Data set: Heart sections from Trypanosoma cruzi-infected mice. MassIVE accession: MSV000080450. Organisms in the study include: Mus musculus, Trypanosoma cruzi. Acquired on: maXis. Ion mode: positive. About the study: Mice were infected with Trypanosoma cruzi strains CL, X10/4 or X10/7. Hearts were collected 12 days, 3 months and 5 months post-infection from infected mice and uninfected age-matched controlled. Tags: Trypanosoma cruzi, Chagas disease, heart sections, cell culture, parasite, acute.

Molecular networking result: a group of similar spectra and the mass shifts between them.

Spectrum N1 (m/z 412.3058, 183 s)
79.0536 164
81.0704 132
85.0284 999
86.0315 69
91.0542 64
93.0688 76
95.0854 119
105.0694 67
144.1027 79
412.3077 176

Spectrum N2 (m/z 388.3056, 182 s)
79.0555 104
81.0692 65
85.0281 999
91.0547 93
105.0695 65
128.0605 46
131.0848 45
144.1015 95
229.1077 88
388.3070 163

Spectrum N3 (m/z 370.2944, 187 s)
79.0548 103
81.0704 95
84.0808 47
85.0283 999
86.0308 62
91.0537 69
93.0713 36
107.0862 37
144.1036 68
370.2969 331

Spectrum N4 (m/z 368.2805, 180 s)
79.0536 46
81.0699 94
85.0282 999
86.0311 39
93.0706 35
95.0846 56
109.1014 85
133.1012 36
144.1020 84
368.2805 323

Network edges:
N3 = N4 +H2 (2.0139)
N2 = N3 +H2O (18.0112)
N1 = N3 +C2H2O (42.0114)

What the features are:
N3: Main product ions: 91.0537 C7H7+, 85.0283 C4H5O2+, 81.0704 C6H9+, 79.0548 C6H7+. Level 3: CAR 14:1 | C21H39NO4 | [M+H]+.
N4: Fragments: 85.0282 C4H5O2+, 81.0699 C6H9+. Composition C21H38NO4+; not identified further.
N2: [M+H]+ of CAR 14:0;O, C21H41NO5 (rule-based lipid annotation).
N1: Fragment formulas: 144.1027 C7H14NO2+, 95.0854 C7H11+, 93.0688 C7H9+, 85.0284 C4H5O2+, 81.0704 C6H9+, 79.0536 C6H7+. acylcarnitine; CAR 16:2;O; C23H41NO5; [M+H]+.
